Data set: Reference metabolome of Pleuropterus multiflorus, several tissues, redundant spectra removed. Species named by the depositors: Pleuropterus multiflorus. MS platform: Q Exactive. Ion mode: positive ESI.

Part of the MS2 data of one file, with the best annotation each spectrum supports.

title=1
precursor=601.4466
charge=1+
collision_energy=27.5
55.0551 55.2 "C4H7+"
69.0707 52.0 "C5H9+"
81.0706 43.3 "C6H9+"
91.0549 54.1 "C7H7+"
105.0704 45.2 "C8H9+"
131.0857 59.0 "C10H11+"
143.0857 58.7 "C11H11+"
145.1014 61.3 "C11H13+"
273.1854 41.6 "C18H25O2+"
311.2581 100.0 "C19H35O3+"
ID: Ion formula C37H61O6+; adduct and structure open.

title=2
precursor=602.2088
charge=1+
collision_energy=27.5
81.0706 6.1 "C6H9+"
85.0291 13.4 "C4H5O2+"
169.0497 6.7 "C8H9O4+"
179.0340 9.0 "C9H7O4+"
181.0497 11.9 "C9H9O4+"
197.0446 47.5 "C9H9O5+"
223.0603 8.0 "C11H11O5+"
265.1071 100.0 "C14H17O5+"
427.1602 24.2 "C20H27O10+"
602.2072 24.4 "precursor"
ID: Ion formula probably C26H36NO15+.

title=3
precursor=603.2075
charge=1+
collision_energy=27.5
81.0343 18.0 "C5H5O+"
85.0291 30.4 "C4H5O2+"
97.0289 15.4 "C5H5O2+"
127.0393 18.8 "C6H7O3+"
256.0731 54.9 "C15H12O4+•"
257.0809 65.3 "C15H13O4+"
281.0814 20.5 "C17H13O4+"
319.1328 15.6 "C21H19O3+"
337.1436 94.2 "C21H21O4+"
355.1541 100.0 "C21H23O5+"
ID: Likely formula C30H34O13 ([M+H]+, ion C30H35O13+).

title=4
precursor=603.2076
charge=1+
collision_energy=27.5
81.0343 18.6 "C5H5O+"
85.0291 31.4 "C4H5O2+"
97.0289 16.4 "C5H5O2+"
127.0393 19.5 "C6H7O3+"
256.0732 55.6 "C15H12O4+•"
257.0809 68.6 "C15H13O4+"
269.0806 14.8 "C16H13O4+"
281.0808 27.8 "C17H13O4+"
337.1436 92.1 "C21H21O4+"
355.1540 100.0 "C21H23O5+"
ID: Likely formula C30H34O13 ([M+H]+, ion C30H35O13+).

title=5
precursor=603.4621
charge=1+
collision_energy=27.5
55.0552 54.8 "C4H7+"
67.0550 56.8 "C5H7+"
81.0706 59.4 "C6H9+"
91.0547 71.7 "C7H7+"
131.0858 86.9 "C10H11+"
143.0857 89.6 "C11H11+"
145.1015 100.0 "C11H13+"
273.1855 66.0 "C18H25O2+"
313.2740 93.0 "C19H37O3+"
603.4601 71.0 "precursor"
ID: Likely formula C37H66O8 ([M+H-2H2O]+, ion C37H63O6+).

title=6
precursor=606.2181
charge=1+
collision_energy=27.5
69.0343 7.8 "C4H5O+"
117.0339 4.8 "C8H5O+"
135.0442 13.5 "C8H7O2+"
145.0285 10.5 "C9H5O2+"
163.0391 100.0 "C9H7O3+"
240.1232 5.2 "C12H18NO4+"
282.1337 29.2 "C14H20NO5+"
307.0813 5.3 "C15H15O7+"
325.0921 10.4 "C15H17O8+"
606.2183 18.8 "precursor"
ID: Ion formula C29H36NO13+; adduct and structure open.

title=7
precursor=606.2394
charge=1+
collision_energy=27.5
69.0344 5.0 "C4H5O+"
85.0291 8.9 "C4H5O2+"
87.0811 23.7 "C5H11O+"
147.0439 4.9 "C9H7O2+"
193.0498 13.0 "C10H9O4+"
197.0447 7.1 "C9H9O5+"
211.0602 100.0 "C10H11O5+"
265.1071 16.4 "C14H17O5+"
373.1131 17.7 "C16H21O10+"
427.1601 15.7 "C20H27O10+"
ID: Ion formula probably C26H40NO15+.

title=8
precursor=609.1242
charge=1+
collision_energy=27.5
91.0548 13.4 "C7H7+"
119.0495 29.4 "C8H7O+"
147.0441 100.0 "C9H7O2+"
202.0624 3.6
230.0575 17.1
243.0655 3.5
259.0601 3.8
269.0447 5.0
287.0551 32.5 "C15H11O6+"
323.0763 10.5 "C15H15O8+"
ID: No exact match. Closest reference: Tiliroside, O=C(C=Cc1ccc(O)cc1)OCC1OC(Oc2c(-c3ccc(O)cc3)oc3cc(O)cc(O)c3c2=O)C(O)C(O)C1O ([M+H]+ 595.1446), shifted by +13.9793 (+O -H2). (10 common, 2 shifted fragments) Likely C30H24O14, observed as [M+H]+. Treat the relationship as a lead only.

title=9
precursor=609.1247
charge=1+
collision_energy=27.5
91.0549 17.7 "C7H7+"
119.0496 34.1 "C8H7O+"
147.0443 100.0 "C9H7O2+"
202.0629 2.3
230.0578 11.6
241.0502 2.4 "C14H9O4+"
259.0606 2.6
269.0451 3.4
287.0554 43.0 "C15H11O6+"
323.0767 4.5 "C15H15O8+"
ID: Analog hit: Tiliroside | O=C(C=Cc1ccc(O)cc1)OCC1OC(Oc2c(-c3ccc(O)cc3)oc3cc(O)cc(O)c3c2=O)C(O)C(O)C1O | [M+H]+ | delta +13.9793 | +O -H2. 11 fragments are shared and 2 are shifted. Likely C30H24O14, observed as [M+H]+. The formula is firmer than the structure.

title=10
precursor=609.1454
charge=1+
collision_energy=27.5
71.0500 6.2 "C4H7O+"
85.0291 9.4 "C4H5O2+"
153.0182 2.5 "C7H5O4+"
287.0551 100.0 "C15H11O6+"
463.0875 2.9 "C21H19O12+"
ID: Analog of kaempferol-3-O-rutinoside (CC1OC(OCC2OC(Oc3c(-c4ccc(O)cc4)oc4cc(O)cc(O)c4c3=O)C(O)C(O)C2O)C(O)C(O)C1O); mass difference +13.9793, +O -H2. 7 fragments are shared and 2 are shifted. So [M+H]+ of C27H28O16. Probably CH2 oxidized to a carbonyl; the site is not known.

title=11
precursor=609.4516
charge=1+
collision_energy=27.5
55.0552 12.4 "C4H7+"
67.0551 19.8 "C5H7+"
79.0550 12.5 "C6H7+"
81.0707 21.2 "C6H9+"
93.0705 15.5 "C7H9+"
95.0861 18.0 "C7H11+"
105.0704 12.7 "C8H9+"
183.1172 13.1 "C14H15+"
591.4415 13.6 "C39H59O4+"
609.4518 100.0 "precursor"
ID: Ion formula C39H61O5+; adduct and structure open.

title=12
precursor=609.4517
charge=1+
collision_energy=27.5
67.0551 54.7 "C5H7+"
79.0549 52.2 "C6H7+"
81.0706 57.8 "C6H9+"
91.0548 42.1 "C7H7+"
93.0705 38.9 "C7H9+"
95.0862 34.7 "C7H11+"
105.0704 40.0 "C8H9+"
119.0859 34.5 "C9H11+"
275.2011 46.6 "C18H27O2+"
609.4515 100.0 "precursor"
ID: Ion formula C39H61O5+; adduct and structure open.

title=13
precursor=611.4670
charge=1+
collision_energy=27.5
67.0551 37.5 "C5H7+"
79.0550 28.4 "C6H7+"
81.0706 38.6 "C6H9+"
91.0549 26.6 "C7H7+"
93.0705 29.1 "C7H9+"
95.0861 27.5 "C7H11+"
105.0704 27.2 "C8H9+"
119.0859 24.6 "C9H11+"
133.1014 19.4 "C10H13+"
611.4671 100.0 "precursor"
ID: Ion formula C39H63O5+; adduct and structure open.

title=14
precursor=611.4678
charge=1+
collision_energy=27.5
67.0551 42.8 "C5H7+"
79.0550 35.9 "C6H7+"
81.0707 46.7 "C6H9+"
91.0549 31.5 "C7H7+"
93.0706 39.7 "C7H9+"
95.0861 35.1 "C7H11+"
105.0704 32.6 "C8H9+"
107.0861 23.5 "C8H11+"
119.0859 23.8 "C9H11+"
611.4687 100.0 "precursor"
ID: Ion formula C39H63O5+; adduct and structure open.

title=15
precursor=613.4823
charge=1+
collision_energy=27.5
67.0551 35.0 "C5H7+"
79.0549 17.4 "C6H7+"
81.0706 38.0 "C6H9+"
93.0705 22.9 "C7H9+"
95.0861 30.8 "C7H11+"
105.0703 16.6 "C8H9+"
109.1015 16.5 "C8H13+"
119.0858 15.7 "C9H11+"
121.1015 15.8 "C9H13+"
613.4825 100.0 "precursor"
ID: Likely formula C39H64O5 ([M+H]+, ion C39H65O5+). Class: Glycerolipids.

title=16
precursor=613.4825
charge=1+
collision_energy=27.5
67.0551 39.4 "C5H7+"
79.0550 25.1 "C6H7+"
81.0706 43.7 "C6H9+"
91.0548 17.2 "C7H7+"
93.0705 29.1 "C7H9+"
95.0861 35.5 "C7H11+"
105.0704 18.2 "C8H9+"
107.0860 16.8 "C8H11+"
109.1016 19.8 "C8H13+"
613.4829 100.0 "precursor"
ID: Likely formula C39H64O5 ([M+H]+, ion C39H65O5+). Class: Glycerolipids.

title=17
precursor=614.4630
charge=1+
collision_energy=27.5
67.0551 49.3 "C5H7+"
81.0342 73.5 "C5H5O+"
81.0706 55.5 "C6H9+"
83.0863 28.6 "C6H11+"
91.0549 25.5 "C7H7+"
95.0862 40.9 "C7H11+"
267.1594 100.0 "C15H23O4+"
337.2740 86.7 "C21H37O3+"
529.3894 75.0 "C33H53O5+"
547.4000 30.7 "C33H55O6+"
ID: Likely formula C34H60O8 ([M+NH4]+, ion C34H64NO8+).

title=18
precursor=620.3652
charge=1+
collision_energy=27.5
67.0551 53.0 "C5H7+"
79.0550 11.2 "C6H7+"
81.0707 27.7 "C6H9+"
93.0705 16.9 "C7H9+"
107.0861 10.4 "C8H11+"
109.1017 42.4 "C8H13+"
173.1177 10.1 "C9H17O3+"
229.1438 36.7 "C12H21O4+"
269.1751 31.8 "C15H25O4+"
423.2748 100.0 "C24H39O6+"
ID: Likely formula C30H50O12 ([M+NH4]+, ion C30H54NO12+).

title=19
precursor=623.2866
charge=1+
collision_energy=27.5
429.2090 5.6 "C29H25N4+"
459.2158 3.4
472.2276 3.3 "C33H30NO2+"
477.2263 3.5
485.2345 5.3
531.2390 4.4 "C33H31N4O3+"
545.2552 42.1 "C34H33N4O3+"
563.2619 17.0
605.2770 4.4 "C36H37N4O5+"
623.2853 100.0 "precursor"
ID: Likely formula C36H38N4O6 ([M+H]+, ion C36H39N4O6+). Class: Tetrapyrroles and derivatives.
Ranked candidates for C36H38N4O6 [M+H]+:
- C=Cc1c(C)c2cc3nc(cc4nc(cc5[nH]c(cc1[nH]2)c(C)c5CCC(=O)O)C(CCC(=O)O)=C4C)C(C)=C3C(C)OC(C)=O: 0.10
- C=Cc1c(C)c2cc3nc(cc4nc(cc5[nH]c(cc1[nH]2)c(C)c5C(C)OC(C)=O)C(C)=C4CCC(=O)O)C(CCC(=O)O)=C3C: 0.05
- other: 0.85

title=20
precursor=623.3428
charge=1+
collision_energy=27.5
67.0551 28.6 "C5H7+"
81.0706 25.6 "C6H9+"
91.0549 32.2 "C7H7+"
105.0704 25.5 "C8H9+"
129.0701 24.0 "C10H9+"
131.0859 31.9 "C10H11+"
351.2321 34.4 "C24H31O2+"
369.2432 24.0 "C24H33O3+"
443.2798 100.0 "C27H39O5+"
461.2903 71.1 "C27H41O6+"
ID: Ion formula C33H51O11+; adduct and structure open.

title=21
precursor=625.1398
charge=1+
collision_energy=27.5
57.0344 2.0
71.0500 7.7 "C4H7O+"
85.0291 11.6 "C4H5O2+"
137.0235 2.8
153.0183 2.7
229.0500 2.8
257.0449 2.1
303.0498 100.0 "C15H11O7+"
479.0812 2.8
ID: Ion formula C27H29O17+; adduct and structure open. Class: Flavonoids.

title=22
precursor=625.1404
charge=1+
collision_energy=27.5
85.0291 8.6 "C4H5O2+"
141.0184 3.3 "C6H5O4+"
145.0497 2.3 "C6H9O4+"
153.0184 2.7 "C7H5O4+"
287.0551 100.0 "C15H11O6+"
449.1084 15.5 "C21H21O11+"
ID: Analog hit: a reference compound | O=c1c(OC2OC(CO)C(O)C(O)C2O)c(-c2ccc(O)cc2)oc2cc(OC3OC(CO)C(O)C(O)C3O)cc(O)c12 | [M+H]+ | delta +13.9793 | +O -H2. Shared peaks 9, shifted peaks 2. Formula C27H28O17, [M+H]+. Likely change: CH2 oxidized to a carbonyl.

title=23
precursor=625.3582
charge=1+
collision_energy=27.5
67.0551 14.7 "C5H7+"
79.0550 13.1 "C6H7+"
81.0706 13.2 "C6H9+"
91.0549 17.9 "C7H7+"
93.0706 13.6 "C7H9+"
105.0704 16.4 "C8H9+"
119.0860 12.0 "C9H11+"
131.0857 15.9 "C10H11+"
445.2956 100.0 "C27H41O5+"
463.3071 23.2 "C27H43O6+"
ID: Ion formula C33H53O11+; adduct and structure open.

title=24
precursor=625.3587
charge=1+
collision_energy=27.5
67.0551 20.6 "C5H7+"
79.0550 17.8 "C6H7+"
81.0706 25.7 "C6H9+"
91.0548 23.6 "C7H7+"
93.0705 19.2 "C7H9+"
105.0704 23.0 "C8H9+"
119.0859 15.0 "C9H11+"
131.0858 22.1 "C10H11+"
445.2953 100.0 "C27H41O5+"
463.3059 31.3 "C27H43O6+"
ID: Ion formula C33H53O11+; adduct and structure open.

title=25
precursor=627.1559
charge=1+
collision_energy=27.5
71.0500 10.0 "C4H7O+"
85.0291 15.2 "C4H5O2+"
129.0550 3.3 "C6H9O3+"
137.0233 2.1 "C7H5O3+"
153.0182 2.7 "C7H5O4+"
169.0134 3.2 "C7H5O5+"
245.0448 2.6 "C13H9O5+"
273.0398 3.5 "C14H9O6+"
319.0449 100.0 "C15H11O8+"
ID: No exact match. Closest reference: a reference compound, CC1OC(OCC2OC(Oc3c(-c4cccc(O)c4O)oc4cc(O)cc(O)c4c3=O)C(O)C(O)C2O)C(O)C(O)C1O ([M+H]+ 611.1607), shifted by +15.9949 (+O). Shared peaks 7, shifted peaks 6. Ion C27H31O17+, neutral C27H30O17. Most simply an extra oxygen (hydroxylated or oxidized form), position undetermined.

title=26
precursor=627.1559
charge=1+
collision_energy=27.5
71.0499 10.9 "C4H7O+"
85.0291 16.1 "C4H5O2+"
129.0550 3.8 "C6H9O3+"
153.0183 8.0 "C7H5O4+"
165.0184 2.9 "C8H5O4+"
217.0496 2.6 "C12H9O4+"
245.0444 3.9 "C13H9O5+"
273.0396 4.0 "C14H9O6+"
303.0500 10.7 "C15H11O7+"
319.0449 100.0 "C15H11O8+"
ID: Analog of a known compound (CC1OC(OCC2OC(Oc3c(-c4cccc(O)c4O)oc4cc(O)cc(O)c4c3=O)C(O)C(O)C2O)C(O)C(O)C1O); mass difference +15.9949, +O. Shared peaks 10, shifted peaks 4. That gives C27H30O17 ([M+H]+). Likely change: an extra oxygen (hydroxylated or oxidized form).

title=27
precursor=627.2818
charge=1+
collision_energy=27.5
243.1132 27.0 "C14H15N2O2+"
267.1127 7.4 "C16H15N2O2+"
325.1552 11.1 "C19H21N2O3+"
465.1877 15.9
479.2082 7.5
535.2339 8.3 "C32H31N4O4+"
549.2505 15.0 "C33H33N4O4+"
567.2609 88.5 "C33H35N4O5+"
595.2554 100.0 "C34H35N4O6+"
627.2817 71.1 "precursor"
ID: Likely formula C35H38N4O7 ([M+H]+, ion C35H39N4O7+).
Ranked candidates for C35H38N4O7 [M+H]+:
- C=CC1=C(C)C(=CC2=NC(=C3c4[nH]c(Cc5[nH]c(C=O)c(C)c5CC)c(C)c4C(=O)C3C(=O)OC)C(CCC(=O)O)C2C)NC1=O: 0.11
- other: 0.89

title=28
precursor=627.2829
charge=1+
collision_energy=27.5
243.1131 18.5 "C14H15N2O2+"
267.1133 5.8 "C16H15N2O2+"
325.1556 6.1 "C19H21N2O3+"
465.1891 10.2 "C25H27N3O6+•"
479.2056 5.2
535.2350 5.1 "C32H31N4O4+"
549.2496 9.1 "C33H33N4O4+"
567.2604 45.9 "C33H35N4O5+"
595.2554 34.2 "C34H35N4O6+"
627.2809 100.0 "precursor"
ID: Likely formula C35H38N4O7 ([M+H]+, ion C35H39N4O7+). Class: Tetrapyrroles and derivatives.
Ranked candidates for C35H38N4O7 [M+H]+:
- C=CC1=C(C)C(=CC2=NC(=C3c4[nH]c(Cc5[nH]c(C=O)c(C)c5CC)c(C)c4C(=O)C3C(=O)OC)C(CCC(=O)O)C2C)NC1=O: 0.11
- other: 0.89

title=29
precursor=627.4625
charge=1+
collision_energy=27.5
67.0551 70.1 "C5H7+"
79.0550 57.6 "C6H7+"
81.0707 100.0 "C6H9+"
91.0549 64.2 "C7H7+"
93.0706 53.3 "C7H9+"
95.0862 55.5 "C7H11+"
105.0705 69.3 "C8H9+"
275.2009 85.3 "C18H27O2+"
335.2583 95.5 "C21H35O3+"
609.4520 93.7 "C39H61O5+"
ID: Ion formula probably C39H63O6+.

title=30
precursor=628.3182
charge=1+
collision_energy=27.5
67.0551 14.9 "C5H7+"
79.0549 8.5 "C6H7+"
81.0706 20.8 "C6H9+"
85.0291 6.6 "C4H5O2+"
93.0705 15.9 "C7H9+"
107.0861 8.0 "C8H11+"
149.1327 14.2 "C11H17+"
163.0392 9.3 "C9H7O3+"
269.1749 100.0 "C15H25O4+"
288.0586 7.1
ID: Likely formula C27H46O15 ([M+NH4]+, ion C27H50NO15+).

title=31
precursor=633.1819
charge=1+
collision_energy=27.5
119.0495 3.6
123.0443 50.3 "C7H7O2+"
139.0391 100.0 "C7H7O3+"
147.0441 18.0 "C9H7O2+"
151.0391 2.6
161.0598 6.4 "C10H9O2+"
165.0548 13.1 "C9H9O3+"
207.0653 6.4 "C11H11O4+"
287.0550 3.1
291.0863 51.2 "C15H15O6+"
ID: Ion formula probably C30H33O15+.

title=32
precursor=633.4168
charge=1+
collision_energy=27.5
55.0552 79.6 "C4H7+"
67.0551 53.2 "C5H7+"
83.0862 100.0 "C6H11+"
93.0705 32.3 "C7H9+"
95.0862 32.4 "C7H11+"
105.0704 41.6 "C8H9+"
107.0860 56.0 "C8H11+"
109.1016 32.3 "C8H13+"
119.0860 35.2 "C9H11+"
181.1226 31.6 "C11H17O2+"
ID: Ion formula C40H57O6+; adduct and structure open.

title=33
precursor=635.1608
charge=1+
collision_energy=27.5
123.0443 8.4 "C7H7O2+"
127.0392 24.4 "C6H7O3+"
135.0442 10.2 "C8H7O2+"
163.0391 11.9 "C9H7O3+"
167.0340 13.1 "C8H7O4+"
185.0446 100.0 "C8H9O5+"
247.0603 48.0 "C13H11O5+"
285.0394 14.3 "C15H9O6+"
303.0499 34.9 "C15H11O7+"
333.0604 10.4 "C16H13O8+"
ID: Ion formula probably C29H31O16+.

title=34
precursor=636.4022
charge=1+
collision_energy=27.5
98.9847 2.2
125.0001 6.6 "C2H6O4P+"
144.0809 8.4 "C10H10N+"
158.0966 3.3
172.1122 2.3
176.1436 10.4 "C12H18N+"
202.1592 87.8 "C14H20N+"
220.1698 10.0 "C14H22NO+"
300.1360 100.0 "C14H23NO4P+"
636.4036 4.7 "precursor"
ID: Ion C35H59NO7P+; neutral C35H58NO7P, RDBE 8; structure open.

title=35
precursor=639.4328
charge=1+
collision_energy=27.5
58.0661 6.9 "C3H8N+"
72.0816 11.7 "C4H10N+"
86.0972 21.2 "C5H12N+"
100.1127 100.0 "C6H14N+"
228.1599 7.4 "C12H22NO3+"
285.2175 5.1 "C15H29N2O3+"
299.2332 7.2 "C16H31N2O3+"
327.2281 12.2 "C17H31N2O4+"
458.3236 6.0 "C23H44N3O6+"
611.4384 32.4 "C32H59N4O7+"
ID: Likely formula C33H58N4O8 ([M+H]+, ion C33H59N4O8+).
Ranked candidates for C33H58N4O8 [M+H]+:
- Sporidesmolide-I, CC(C)CC1N=C(O)C(C(C)C)N=C(O)C(C(C)C)OC(=O)C(CC(C)C)N(C)C(=O)C(C(C)C)N=C(O)C(C(C)C)OC1=O: 0.30
- CC(C)CC1NC(=O)C(C(C)C)NC(=O)CC(C)COC(=O)C(CC(C)C)N(C)C(=O)C(C(C)C)NC(=O)C(C(C)C)OC1=O: 0.15
- other: 0.55

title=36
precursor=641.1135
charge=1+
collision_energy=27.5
89.0392 10.1 "C7H5+"
117.0339 12.9 "C8H5O+"
135.0442 21.4 "C8H7O2+"
145.0285 15.0 "C9H5O2+"
163.0391 96.8 "C9H7O3+"
229.0497 5.7 "C13H9O4+"
246.0525 21.1 "C13H10O5+•"
285.0396 6.1 "C15H9O6+"
303.0500 100.0 "C15H11O7+"
339.0715 11.3 "C15H15O9+"
ID: Ion formula C30H25O16+; adduct and structure open. Class: Flavonoids.

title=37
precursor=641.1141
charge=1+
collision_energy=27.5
85.0291 4.6 "C4H5O2+"
89.0392 6.0 "C7H5+"
117.0339 8.4 "C8H5O+"
135.0442 12.1 "C8H7O2+"
145.0285 12.2 "C9H5O2+"
163.0391 44.8 "C9H7O3+"
177.0547 10.5 "C10H9O3+"
229.0497 4.2 "C13H9O4+"
246.0524 8.5
303.0500 100.0 "C15H11O7+"
ID: Ion formula C30H25O16+; adduct and structure open. Class: Flavonoids.

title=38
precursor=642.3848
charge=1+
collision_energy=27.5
67.0551 15.2 "C5H7+"
79.0550 11.3 "C6H7+"
81.0706 13.7 "C6H9+"
91.0548 16.3 "C7H7+"
93.0705 12.2 "C7H9+"
105.0704 17.1 "C8H9+"
119.0858 11.3 "C9H11+"
131.0858 13.6 "C10H11+"
445.2950 100.0 "C27H41O5+"
463.3057 22.9 "C27H43O6+"
ID: Likely formula C33H52O11 ([M+NH4]+, ion C33H56NO11+).
